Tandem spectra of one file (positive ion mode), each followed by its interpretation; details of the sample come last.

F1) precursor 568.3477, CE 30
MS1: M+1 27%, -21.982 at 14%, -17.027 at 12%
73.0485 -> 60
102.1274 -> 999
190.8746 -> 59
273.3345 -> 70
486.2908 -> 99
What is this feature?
Not annotated. Retention time: 102 s.

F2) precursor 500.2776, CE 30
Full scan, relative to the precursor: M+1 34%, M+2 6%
57.0336 -> 102 <C3H5O+>
67.0543 -> 169 <C5H7+>
79.0543 -> 140 <C6H7+>
81.0697 -> 259 <C6H9+>
87.0913 -> 102
88.1119 -> 137 <C5H14N+>
91.0538 -> 132 <C7H7+>
93.0699 -> 195 <C7H9+>
95.0852 -> 210 <C7H11+>
105.0700 -> 122 <C8H9+>
107.0854 -> 158 <C8H11+>
109.1011 -> 146 <C8H13+>
116.0726 -> 99
117.0699 -> 141 <C9H9+>
119.0856 -> 213 <C9H11+>
121.1012 -> 209 <C9H13+>
131.0860 -> 166 <C10H11+>
133.1019 -> 157 <C10H13+>
328.2653 -> 130
359.2574 -> 999 <C23H35O3+ loss of C2H8NO4P>
Which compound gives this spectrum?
Lipid: LPE 20:5 (C25H42NO7P, [M+H]+). Retention time: 102 s.

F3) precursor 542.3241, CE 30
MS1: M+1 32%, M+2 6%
86.0962 -> 35
104.1068 -> 129 <C5H14NO+>
184.0733 -> 999 <C5H15NO4P+>
524.3130 -> 20
542.3235 -> 33 <C28H49NO7P+ (precursor)>
What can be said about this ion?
lysophosphatidylcholine; LPC 20:5; C28H48NO7P; [M+H]+. Retention time: 103 s.

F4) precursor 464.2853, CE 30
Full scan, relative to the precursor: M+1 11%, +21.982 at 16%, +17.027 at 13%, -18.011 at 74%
88.1121 -> 999 <C5H14N+>
102.1276 -> 554 <C6H16N+>
241.0470 -> 547
248.8505 -> 523
What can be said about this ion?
The ion is C22H42NO9+. Another ion of the same compound would help confirm this. Confidence 0.96. Retention time: 105 s.

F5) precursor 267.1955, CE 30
95.0855 -> 258 <C7H11+ loss of C9H16O3>
98.9839 -> 667
109.0645 -> 209 <C7H9O+ loss of C9H18O2>
109.1013 -> 516 <C8H13+ loss of C8H14O3>
121.1008 -> 431 <C9H13+ loss of C7H14O3>
123.0810 -> 254 <C8H11O+ loss of C8H16O2>
123.1170 -> 693 <C9H15+ loss of C7H12O3>
127.1115 -> 492 <C8H15O+ loss of C8H12O2>
135.1168 -> 423 <C10H15+ loss of C6H12O3>
137.1324 -> 563 <C10H17+ loss of C6H10O3>
169.0870 -> 313
177.1638 -> 999 <C13H21+ loss of C3H6O3>
195.1752 -> 979
231.2108 -> 373
267.1980 -> 299 <C16H27O3+ (precursor)>
What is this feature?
The ion is C16H27O3+. Confidence 0.99. Retention time: 104 s.

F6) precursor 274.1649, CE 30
101.0599 -> 375 <C5H9O2+ loss of C8H15NO3>
105.0627 -> 311
111.0810 -> 355 <C7H11O+ loss of C6H13NO4>
113.0600 -> 430 <C6H9O2+ loss of C7H15NO3>
193.1225 -> 840 <C12H17O2+ loss of CH7NO3>
211.1338 -> 587
221.1181 -> 591
239.1284 -> 999 <C13H19O4+ loss of H2O + NH3>
Best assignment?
Likely formula C13H20O5 ([M+NH4]+, ion C13H24NO5+). Confidence 0.94. Retention time: 105 s.
Chance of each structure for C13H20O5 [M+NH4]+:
  CC1CC(C)(C2OC(=O)C(C)C(O)C2C)OC1=O, p=19%
  CC(=O)C1(C)CC2(O)CC(C)(C(C)=O)OC2(C)O1, p=8%
  something else, p=73%

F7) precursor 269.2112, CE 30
109.1012 -> 739 <C8H13+ loss of C8H16O3>
123.0807 -> 499 <C8H11O+ loss of C8H18O2>
123.1172 -> 999 <C9H15+ loss of C7H14O3>
165.0899 -> 663
181.1228 -> 468 <C11H17O2+ loss of C5H12O>
223.2044 -> 433 <C15H27O+ loss of CH2O2>
251.2022 -> 869
What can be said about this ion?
The ion is C16H29O3+. Confidence 0.90. Retention time: 104 s.

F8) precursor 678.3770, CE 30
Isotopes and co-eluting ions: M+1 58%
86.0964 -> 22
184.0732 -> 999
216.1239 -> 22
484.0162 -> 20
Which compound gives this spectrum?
Unassigned. Retention time: 107 s.

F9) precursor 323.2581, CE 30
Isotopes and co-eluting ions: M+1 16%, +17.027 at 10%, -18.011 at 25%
69.0705 -> 235 <C5H9+>
83.0491 -> 264 <C5H7O+>
93.0162 -> 189
95.0860 -> 262 <C7H11+>
109.1010 -> 350 <C8H13+>
111.0805 -> 334 <C7H11O+>
123.0799 -> 202 <C8H11O+>
123.1163 -> 339 <C9H15+>
127.1119 -> 890 <C8H15O+ loss of C12H20O2>
137.1322 -> 243 <C10H17+ loss of C10H18O3>
139.0291 -> 185
139.1122 -> 224 <C9H15O+ loss of C11H20O2>
161.1326 -> 216 <C12H17+ loss of C8H18O3>
179.1429 -> 421 <C12H19O+ loss of C8H16O2>
181.1230 -> 290
235.1694 -> 979 <C15H23O2+ loss of C5H12O>
305.2477 -> 999 <C20H33O2+ loss of H2O>
306.2466 -> 175
323.2592 -> 444 <C20H35O3+ (precursor)>
Identity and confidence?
The ion is C20H35O3+. Confidence 1.00. Retention time: 102 s.

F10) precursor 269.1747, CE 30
69.0698 -> 386 <C5H9+>
95.0860 -> 470 <C7H11+ loss of C8H14O4>
99.0804 -> 461 <C6H11O+ loss of C9H14O3>
109.1019 -> 481 <C8H13+ loss of C7H12O4>
113.0591 -> 559 <C6H9O2+ loss of C9H16O2>
121.1017 -> 401 <C9H13+ loss of C6H12O4>
123.0805 -> 576 <C8H11O+ loss of C7H14O3>
123.1171 -> 999 <C9H15+ loss of C6H10O4>
151.1488 -> 504 <C11H19+ loss of C4H6O4>
Identity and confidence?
The ion is C15H25O4+. Confidence 0.98. Retention time: 107 s.

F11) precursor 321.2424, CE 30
123.0803 -> 732 <C8H11O+ loss of C12H22O2>
123.1172 -> 660 <C9H15+ loss of C11H18O3>
181.8977 -> 610
321.2420 -> 999 <C20H33O3+ (precursor)>
Identity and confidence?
The ion is C20H33O3+. Confidence 0.99. Retention time: 105 s.

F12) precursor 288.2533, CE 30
52.0070 -> 127
88.0756 -> 488 <C4H10NO+>
106.0861 -> 999 <C4H12NO2+ loss of C12H22O>
137.0083 -> 100
227.2006 -> 344 <C14H27O2+ loss of C2H7NO>
249.1166 -> 103
Annotation?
[M+H]+ of C16H33NO3: Lauryl diethanolamide, CCCCCCCCCCCC(=O)N(CCO)CCO, or an isomer much like it. Class: Fatty Acyls. Confidence 0.98. Retention time: 107 s.
Chance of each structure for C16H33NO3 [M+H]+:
  Lauryl diethanolamide, CCCCCCCCCCCC(=O)N(CCO)CCO, p=16%
  something else, p=84%

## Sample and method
Sample origin: Caenorhabditis elegans
Mass spectrometer: Thermo Orbitrap ID-X Tribrid
Time: day 1 adult
Material: whole worms (day 1 adults)
Method: positive mode lipidomics, C18
Genotype: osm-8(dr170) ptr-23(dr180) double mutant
Medium: NGM plates with OP50, 51 mM NaCl
This injection: sample source: C.Elegans tissue
Title: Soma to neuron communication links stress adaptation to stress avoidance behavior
